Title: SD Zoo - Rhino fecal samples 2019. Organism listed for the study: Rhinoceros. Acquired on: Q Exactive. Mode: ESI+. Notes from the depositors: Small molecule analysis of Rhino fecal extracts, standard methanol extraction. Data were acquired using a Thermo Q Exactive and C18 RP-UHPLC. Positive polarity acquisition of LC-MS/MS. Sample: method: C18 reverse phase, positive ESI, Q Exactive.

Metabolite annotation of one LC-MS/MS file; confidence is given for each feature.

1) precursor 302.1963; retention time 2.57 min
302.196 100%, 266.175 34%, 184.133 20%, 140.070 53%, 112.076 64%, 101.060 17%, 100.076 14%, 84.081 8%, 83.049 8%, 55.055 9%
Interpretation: Ion formula C15H28NO5+; adduct and structure open. Estimated probability 1.00.
Fragment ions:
- 55.055 C4H7+
- 83.049 C5H7O+
- 84.081 C5H10N+
- 100.076 C5H10NO+
- 101.060 C5H9O2+
- 112.076 C6H10NO+
- 140.070 C7H10NO2+
- 184.133 C10H18NO2+
- 266.175 C15H24NO3+ (loss of 2 H2O)
- 302.196 C15H28NO5+ precursor

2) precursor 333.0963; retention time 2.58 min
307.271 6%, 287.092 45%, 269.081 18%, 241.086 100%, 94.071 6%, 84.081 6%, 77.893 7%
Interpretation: C17H17O7+; most likely C17H16O7 as [M+H]+. No structure assigned. Estimated probability 0.94.
Fragment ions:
- 241.086 C15H13O3+ (loss of C2H4O4)
- 269.081 C16H13O4+ (loss of CH2O2 + H2O)
- 287.092 C16H15O5+ (loss of CH2O2)

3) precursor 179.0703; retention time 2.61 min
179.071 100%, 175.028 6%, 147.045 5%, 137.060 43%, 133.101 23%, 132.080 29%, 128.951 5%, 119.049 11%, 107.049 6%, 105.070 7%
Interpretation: Ion formula C10H11O3+; adduct and structure open. Estimated probability 1.00.
Fragment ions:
- 105.070 C8H9+ (loss of C2H2O3)
- 107.049 C7H7O+ (loss of C3H4O2)
- 119.049 C8H7O+ (loss of C2H4O2)
- 137.060 C8H9O2+ (loss of C2H2O)
- 147.045 C9H7O2+ (loss of CH4O)
- 179.071 C10H11O3+ precursor
Ranked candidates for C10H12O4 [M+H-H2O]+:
- 4Hydroxy3MEthoxyPhenylPropionic acid, COc1cc(CCC(=O)O)ccc1O: 0.30
- not listed: 0.70

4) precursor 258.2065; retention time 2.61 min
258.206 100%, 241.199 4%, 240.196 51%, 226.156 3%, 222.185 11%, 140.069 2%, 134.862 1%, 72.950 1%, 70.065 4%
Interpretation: C14H28NO3+; most likely C14H27NO3 as [M+H]+. No structure assigned. Estimated probability 0.94.
Fragment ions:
- 70.065 C4H8N+
- 222.185 C14H24NO+ (loss of 2 H2O)
- 240.196 C14H26NO2+ (loss of H2O)
- 258.206 C14H28NO3+ precursor
Ranked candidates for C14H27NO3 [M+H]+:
- CC1NC(CCCCCCCC(=O)O)CCC1O: 0.21
- not listed: 0.79

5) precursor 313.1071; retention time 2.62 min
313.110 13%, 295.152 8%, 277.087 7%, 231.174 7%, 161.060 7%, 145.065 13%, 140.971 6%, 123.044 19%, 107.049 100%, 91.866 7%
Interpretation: Ion formula C18H17O5+; adduct and structure open. Estimated probability 0.99.
Fragment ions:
- 107.049 C7H7O+
- 123.044 C7H7O2+
- 145.065 C10H9O+
- 161.060 C10H9O2+
- 313.110 C18H17O5+ precursor

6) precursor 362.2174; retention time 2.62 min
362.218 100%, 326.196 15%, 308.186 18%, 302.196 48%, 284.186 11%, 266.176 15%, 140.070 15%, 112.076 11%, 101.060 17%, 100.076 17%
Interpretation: C17H32NO7+; most likely C17H31NO7 as [M+H]+. No structure assigned. Estimated probability 0.96.
Fragment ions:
- 100.076 C5H10NO+
- 101.060 C5H9O2+
- 112.076 C6H10NO+
- 140.070 C7H10NO2+
- 266.176 C15H24NO3+ (loss of C2H8O4)
- 284.186 C15H26NO4+ (loss of C2H6O3)
- 302.196 C15H28NO5+ (loss of C2H4O2)
- 308.186 C17H26NO4+ (loss of 3 H2O)
- 326.196 C17H28NO5+ (loss of 2 H2O)
- 362.218 C17H32NO7+ precursor

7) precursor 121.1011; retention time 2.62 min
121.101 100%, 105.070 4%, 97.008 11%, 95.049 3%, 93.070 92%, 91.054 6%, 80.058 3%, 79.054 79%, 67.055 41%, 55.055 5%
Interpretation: Ion formula C9H13+; adduct and structure open. Estimated probability 1.00.
Fragment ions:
- 55.055 C4H7+ (loss of C5H6)
- 67.055 C5H7+ (loss of C4H6)
- 79.054 C6H7+ (loss of C3H6)
- 91.054 C7H7+ (loss of C2H6)
- 93.070 C7H9+ (loss of C2H4)
- 105.070 C8H9+ (loss of CH4)
- 121.101 C9H13+ precursor

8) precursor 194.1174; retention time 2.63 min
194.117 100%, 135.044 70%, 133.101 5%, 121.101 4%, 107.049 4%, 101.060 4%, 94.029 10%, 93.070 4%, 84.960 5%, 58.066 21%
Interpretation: Ion formula C11H16NO2+; adduct and structure open. Estimated probability 1.00.
Fragment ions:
- 58.066 C3H8N+
- 93.070 C7H9+
- 94.029 C5H4NO+
- 101.060 C5H9O2+ (loss of C6H7N)
- 107.049 C7H7O+ (loss of C4H9NO)
- 121.101 C9H13+ (loss of C2H3NO2)
- 133.101 C10H13+ (loss of CH3NO2)
- 135.044 C8H7O2+ (loss of C3H9N)
- 194.117 C11H16NO2+ precursor
Ranked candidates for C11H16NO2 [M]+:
- (4-carboxyphenyl)methyl-trimethylazanium, C[N+](C)(C)Cc1ccc(C(=O)O)cc1: 0.30
- not listed: 0.70

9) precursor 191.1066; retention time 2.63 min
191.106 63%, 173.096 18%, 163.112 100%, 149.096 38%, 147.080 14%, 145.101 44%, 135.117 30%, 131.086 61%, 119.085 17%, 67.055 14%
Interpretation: Ion formula C12H15O2+; adduct and structure open. Estimated probability 1.00.
Fragment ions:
- 67.055 C5H7+
- 119.085 C9H11+ (loss of C3H4O2)
- 131.086 C10H11+ (loss of C2H4O2)
- 135.117 C10H15+ (loss of C2O2)
- 145.101 C11H13+ (loss of CH2O2)
- 147.080 C10H11O+ (loss of C2H4O)
- 149.096 C10H13O+ (loss of C2H2O)
- 163.112 C11H15O+ (loss of CO)
- 173.096 C12H13O+ (loss of H2O)
- 191.106 C12H15O2+ precursor

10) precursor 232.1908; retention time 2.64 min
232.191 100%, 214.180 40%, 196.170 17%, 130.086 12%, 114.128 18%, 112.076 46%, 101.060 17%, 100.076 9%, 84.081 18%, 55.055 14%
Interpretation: C12H26NO3+; most likely C12H25NO3 as [M+H]+. No structure assigned. Estimated probability 0.99.
Fragment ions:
- 55.055 C4H7+
- 84.081 C5H10N+
- 100.076 C5H10NO+
- 101.060 C5H9O2+
- 112.076 C6H10NO+
- 114.128 C7H16N+
- 130.086 C6H12NO2+
- 196.170 C12H22NO+ (loss of 2 H2O)
- 214.180 C12H24NO2+ (loss of H2O)
- 232.191 C12H26NO3+ precursor

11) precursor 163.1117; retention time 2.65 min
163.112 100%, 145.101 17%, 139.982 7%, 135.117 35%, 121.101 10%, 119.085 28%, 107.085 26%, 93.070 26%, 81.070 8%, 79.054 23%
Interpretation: Ion formula C11H15O+; adduct and structure open. Estimated probability 1.00.
Fragment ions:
- 79.054 C6H7+ (loss of C5H8O)
- 81.070 C6H9+ (loss of C5H6O)
- 93.070 C7H9+ (loss of C4H6O)
- 107.085 C8H11+ (loss of C3H4O)
- 119.085 C9H11+ (loss of C2H4O)
- 121.101 C9H13+ (loss of C2H2O)
- 135.117 C10H15+ (loss of CO)
- 145.101 C11H13+ (loss of H2O)
- 163.112 C11H15O+ precursor

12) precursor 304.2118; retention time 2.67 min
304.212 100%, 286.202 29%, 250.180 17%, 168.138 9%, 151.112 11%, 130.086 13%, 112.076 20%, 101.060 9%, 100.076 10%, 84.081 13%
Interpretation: C15H30NO5+; most likely C15H29NO5 as [M+H]+. No structure assigned. Class: Fatty Acyls. Estimated probability 0.98.
Fragment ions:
- 84.081 C5H10N+
- 100.076 C5H10NO+
- 101.060 C5H9O2+
- 112.076 C6H10NO+
- 130.086 C6H12NO2+
- 151.112 C10H15O+
- 168.138 C10H18NO+
- 250.180 C15H24NO2+ (loss of 3 H2O)
- 286.202 C15H28NO4+ (loss of H2O)
- 304.212 C15H30NO5+ precursor
Ranked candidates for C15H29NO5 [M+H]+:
- O=C(O)CCCCCCCC(O)CNCCCCC(=O)O (in silico): 0.11
- not listed: 0.89

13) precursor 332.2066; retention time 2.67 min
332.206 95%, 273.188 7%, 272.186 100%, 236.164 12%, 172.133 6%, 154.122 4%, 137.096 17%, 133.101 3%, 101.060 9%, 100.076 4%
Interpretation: Ion formula C16H30NO6+; adduct and structure open. Estimated probability 0.97.
Fragment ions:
- 100.076 C5H10NO+
- 101.060 C5H9O2+
- 137.096 C9H13O+
- 172.133 C9H18NO2+
- 236.164 C14H22NO2+ (loss of C2H8O4)
- 272.186 C14H26NO4+ (loss of C2H4O2)
- 332.206 C16H30NO6+ precursor

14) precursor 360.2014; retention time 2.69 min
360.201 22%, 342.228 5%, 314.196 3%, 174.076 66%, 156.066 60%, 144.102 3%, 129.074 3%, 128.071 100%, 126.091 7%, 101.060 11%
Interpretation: C17H30NO7+; most likely C17H29NO7 as [M+H]+. No structure assigned. Class: Carboxylic acids and derivatives. Estimated probability 0.90.
Fragment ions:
- 101.060 C5H9O2+
- 126.091 C7H12NO+
- 128.071 C6H10NO2+
- 156.066 C7H10NO3+
- 174.076 C7H12NO4+
- 360.201 C17H30NO7+ precursor

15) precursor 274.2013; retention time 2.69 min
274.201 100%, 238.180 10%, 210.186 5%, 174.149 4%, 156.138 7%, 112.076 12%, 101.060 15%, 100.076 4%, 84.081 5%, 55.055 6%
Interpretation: C14H28NO4+; most likely C14H27NO4 as [M+H]+. No structure assigned. Class: Fatty Acyls. Estimated probability 0.98.
Fragment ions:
- 55.055 C4H7+
- 84.081 C5H10N+
- 100.076 C5H10NO+
- 101.060 C5H9O2+
- 112.076 C6H10NO+
- 156.138 C9H18NO+
- 174.149 C9H20NO2+
- 238.180 C14H24NO2+ (loss of 2 H2O)
- 274.201 C14H28NO4+ precursor
Ranked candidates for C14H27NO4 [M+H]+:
- O=C(O)CCCCCCCCNCCCCC(=O)O (in silico): 0.16
- not listed: 0.84

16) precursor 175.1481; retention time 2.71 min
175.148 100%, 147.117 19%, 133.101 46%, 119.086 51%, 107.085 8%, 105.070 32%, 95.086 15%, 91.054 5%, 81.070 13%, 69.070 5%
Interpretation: Ion formula C13H19+; adduct and structure open. Estimated probability 1.00.
Fragment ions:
- 69.070 C5H9+
- 81.070 C6H9+ (loss of C7H10)
- 91.054 C7H7+ (loss of C6H12)
- 95.086 C7H11+ (loss of C6H8)
- 105.070 C8H9+ (loss of C5H10)
- 107.085 C8H11+ (loss of C5H8)
- 119.086 C9H11+ (loss of C4H8)
- 133.101 C10H13+ (loss of C3H6)
- 147.117 C11H15+ (loss of C2H4)
- 175.148 C13H19+ precursor
Ranked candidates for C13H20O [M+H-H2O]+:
- 2,5,5-trimethyl-1,3,6,7-tetrahydronaphthalen-2-ol, CC1(O)CC=C2C(=CCCC2(C)C)C1: 0.12
- CC1=CC2=CC(O)CC(C)(C)C2CC1 (in silico): 0.03
- not listed: 0.85

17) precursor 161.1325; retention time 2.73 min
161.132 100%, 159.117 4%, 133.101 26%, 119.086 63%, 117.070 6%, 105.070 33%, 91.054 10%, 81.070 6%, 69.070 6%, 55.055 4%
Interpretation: Ion formula C12H17+; adduct and structure open. Estimated probability 0.99.
Fragment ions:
- 55.055 C4H7+
- 69.070 C5H9+ (loss of C7H8)
- 81.070 C6H9+ (loss of C6H8)
- 91.054 C7H7+ (loss of C5H10)
- 105.070 C8H9+ (loss of C4H8)
- 117.070 C9H9+ (loss of C3H8)
- 119.086 C9H11+ (loss of C3H6)
- 133.101 C10H13+ (loss of C2H4)
- 161.132 C12H17+ precursor

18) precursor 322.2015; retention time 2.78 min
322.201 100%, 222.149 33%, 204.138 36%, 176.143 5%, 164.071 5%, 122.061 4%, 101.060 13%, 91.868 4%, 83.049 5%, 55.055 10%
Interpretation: Ion formula C18H28NO4+; adduct and structure open. Estimated probability 1.00.
Fragment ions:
- 55.055 C4H7+
- 83.049 C5H7O+
- 101.060 C5H9O2+
- 122.061 C7H8NO+
- 164.071 C9H10NO2+
- 176.143 C12H18N+
- 204.138 C13H18NO+
- 222.149 C13H20NO2+
- 322.201 C18H28NO4+ precursor

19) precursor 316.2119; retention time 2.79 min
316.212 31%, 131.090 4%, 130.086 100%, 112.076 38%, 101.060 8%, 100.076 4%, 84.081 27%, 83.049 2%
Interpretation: C16H30NO5+; most likely C16H29NO5 as [M+H]+. No structure assigned. Estimated probability 0.72.
Fragment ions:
- 84.081 C5H10N+
- 101.060 C5H9O2+
- 112.076 C6H10NO+
- 130.086 C6H12NO2+
- 316.212 C16H30NO5+ precursor

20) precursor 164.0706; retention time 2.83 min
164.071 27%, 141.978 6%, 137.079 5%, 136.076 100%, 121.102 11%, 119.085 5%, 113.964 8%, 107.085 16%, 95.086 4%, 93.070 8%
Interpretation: Ion formula C9H10NO2+; adduct and structure open. Estimated probability 0.98.
Fragment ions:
- 93.070 C7H9+ (loss of C2HNO2)
- 136.076 C8H10NO+ (loss of CO)
- 164.071 C9H10NO2+ precursor
Ranked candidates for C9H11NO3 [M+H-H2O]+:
- Tyrosine, NC(Cc1ccc(O)cc1)C(=O)O: 0.15
- 2-(2-imino-6-oxocyclohexylidene)propanoic acid, CC(C(=O)O)=C1C(=N)CCCC1=O: 0.05
- CC(=O)c1c(CO)cnc(C)c1O: 0.04
- 3-Hydroxyphenylalanine, NC(Cc1cccc(O)c1)C(=O)O: 0.03
- not listed: 0.73

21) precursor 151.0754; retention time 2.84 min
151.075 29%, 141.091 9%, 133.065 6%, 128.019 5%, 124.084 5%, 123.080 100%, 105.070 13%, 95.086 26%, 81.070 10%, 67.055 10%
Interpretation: Ion formula C9H11O2+; adduct and structure open. Estimated probability 1.00.
Fragment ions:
- 67.055 C5H7+ (loss of C4H4O2)
- 81.070 C6H9+ (loss of C3H2O2)
- 95.086 C7H11+ (loss of C2O2)
- 105.070 C8H9+ (loss of CH2O2)
- 123.080 C8H11O+ (loss of CO)
- 133.065 C9H9O+ (loss of H2O)
- 151.075 C9H11O2+ precursor
Ranked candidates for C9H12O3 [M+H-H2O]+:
- 4-(cyclopenten-1-yl)-4-oxobutanoic acid, O=C(O)CCC(=O)C1=CCCC1: 0.12
- 3-(4-oxocyclohex-2-en-1-yl)propanoic acid, O=C(O)CCC1C=CC(=O)CC1: 0.08
- not listed: 0.80

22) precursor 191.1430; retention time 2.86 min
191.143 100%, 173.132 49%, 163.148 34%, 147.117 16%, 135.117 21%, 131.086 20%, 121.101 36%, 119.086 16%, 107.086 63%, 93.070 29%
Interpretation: Ion formula C13H19O+; adduct and structure open. Estimated probability 1.00.
Fragment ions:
- 93.070 C7H9+ (loss of C6H10O)
- 107.086 C8H11+ (loss of C5H8O)
- 119.086 C9H11+ (loss of C4H8O)
- 121.101 C9H13+ (loss of C4H6O)
- 131.086 C10H11+ (loss of C3H8O)
- 135.117 C10H15+ (loss of C3H4O)
- 147.117 C11H15+ (loss of C2H4O)
- 163.148 C12H19+ (loss of CO)
- 173.132 C13H17+ (loss of H2O)
- 191.143 C13H19O+ precursor

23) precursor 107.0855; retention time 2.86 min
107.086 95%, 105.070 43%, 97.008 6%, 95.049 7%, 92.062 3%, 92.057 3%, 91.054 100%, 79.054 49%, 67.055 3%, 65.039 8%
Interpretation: Ion formula C8H11+; adduct and structure open. Estimated probability 1.00.
Fragment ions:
- 65.039 C5H5+ (loss of C3H6)
- 79.054 C6H7+ (loss of C2H4)
- 91.054 C7H7+ (loss of CH4)
- 107.086 C8H11+ precursor

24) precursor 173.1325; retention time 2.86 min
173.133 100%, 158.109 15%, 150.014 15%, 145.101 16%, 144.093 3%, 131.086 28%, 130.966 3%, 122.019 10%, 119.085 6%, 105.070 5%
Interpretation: Ion formula C13H17+; adduct and structure open. Estimated probability 1.00.
Fragment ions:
- 105.070 C8H9+ (loss of C5H8)
- 119.085 C9H11+ (loss of C4H6)
- 131.086 C10H11+ (loss of C3H6)
- 144.093 C11H12+•
- 145.101 C11H13+ (loss of C2H4)
- 158.109 C12H14+•
- 173.133 C13H17+ precursor
Ranked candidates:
- 4,6,7-trimethyl-1,2,3,4-tetrahydronaphthalen-1-ol, Cc1cc2c(cc1C)C(O)CCC2C as [M+H-H2O]+: 0.10
- 2,2,4,7-tetramethyl-1,3-dihydroinden-1-ol, Cc1ccc(C)c2c1CC(C)(C)C2O as [M+H-H2O]+: 0.04
- 1,1,6-Trimethyl-1,2-dihydronaphthalene, Cc1ccc2c(c1)C=CCC2(C)C as [M+H]+: 0.03
- not listed: 0.83

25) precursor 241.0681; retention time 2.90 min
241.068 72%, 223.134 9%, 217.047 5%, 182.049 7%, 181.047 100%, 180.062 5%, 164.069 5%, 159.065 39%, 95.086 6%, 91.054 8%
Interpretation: [M+Na]+ of C9H14O6: triacetin, CC(=O)OCC(COC(C)=O)OC(C)=O. Class: Glycerolipids. Estimated probability 0.91.
Fragment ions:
- 91.054 C7H7+
- 95.086 C7H11+
- 159.065 C7H11O4+ (loss of C2H3NaO2)
- 181.047 C7H10NaO4+ (loss of C2H4O2)
- 241.068 C9H14NaO6+ precursor
Ranked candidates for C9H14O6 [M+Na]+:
- triacetin, CC(=O)OCC(COC(C)=O)OC(C)=O: 0.91
- not listed: 0.09

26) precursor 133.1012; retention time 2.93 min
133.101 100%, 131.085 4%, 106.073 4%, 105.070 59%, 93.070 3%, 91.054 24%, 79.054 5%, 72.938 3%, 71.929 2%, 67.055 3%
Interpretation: Ion formula C10H13+; adduct and structure open. Estimated probability 1.00.
Fragment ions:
- 67.055 C5H7+ (loss of C5H6)
- 79.054 C6H7+ (loss of C4H6)
- 91.054 C7H7+ (loss of C3H6)
- 93.070 C7H9+ (loss of C3H4)
- 105.070 C8H9+ (loss of C2H4)
- 133.101 C10H13+ precursor

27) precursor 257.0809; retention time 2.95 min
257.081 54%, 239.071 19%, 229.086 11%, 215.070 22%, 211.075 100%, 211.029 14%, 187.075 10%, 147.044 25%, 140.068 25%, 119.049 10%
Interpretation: Ion formula C15H13O4+; adduct and structure open. Estimated probability 1.00.
Fragment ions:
- 119.049 C8H7O+
- 147.044 C9H7O2+
- 187.075 C12H11O2+ (loss of C3H2O2)
- 211.075 C14H11O2+ (loss of CH2O2)
- 215.070 C13H11O3+ (loss of C2H2O)
- 229.086 C14H13O3+ (loss of CO)
- 239.071 C15H11O3+ (loss of H2O)
- 257.081 C15H13O4+ precursor

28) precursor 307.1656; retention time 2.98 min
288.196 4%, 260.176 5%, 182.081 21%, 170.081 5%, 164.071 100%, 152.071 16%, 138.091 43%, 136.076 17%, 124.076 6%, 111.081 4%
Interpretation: Ion formula C16H23N2O4+; adduct and structure open. Estimated probability 0.99.
Fragment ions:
- 111.081 C7H11O+
- 124.076 C7H10NO+
- 136.076 C8H10NO+
- 138.091 C8H12NO+
- 152.071 C8H10NO2+
- 164.071 C9H10NO2+
- 170.081 C8H12NO3+
- 182.081 C9H12NO3+

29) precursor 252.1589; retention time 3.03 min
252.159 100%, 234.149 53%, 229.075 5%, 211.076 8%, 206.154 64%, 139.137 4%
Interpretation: Ion formula C14H22NO3+; adduct and structure open. Estimated probability 0.99.
Fragment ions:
- 206.154 C13H20NO+ (loss of CH2O2)
- 234.149 C14H20NO2+ (loss of H2O)
- 252.159 C14H22NO3+ precursor

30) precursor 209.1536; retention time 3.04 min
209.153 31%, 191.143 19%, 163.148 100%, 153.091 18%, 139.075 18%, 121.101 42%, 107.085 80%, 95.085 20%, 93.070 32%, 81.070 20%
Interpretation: Ion formula C13H21O2+; adduct and structure open. Estimated probability 1.00.
Fragment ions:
- 81.070 C6H9+
- 93.070 C7H9+
- 95.085 C7H11+
- 107.085 C8H11+
- 121.101 C9H13+ (loss of C4H8O2)
- 139.075 C8H11O2+ (loss of C5H10)
- 153.091 C9H13O2+ (loss of C4H8)
- 163.148 C12H19+ (loss of CH2O2)
- 191.143 C13H19O+ (loss of H2O)
- 209.153 C13H21O2+ precursor
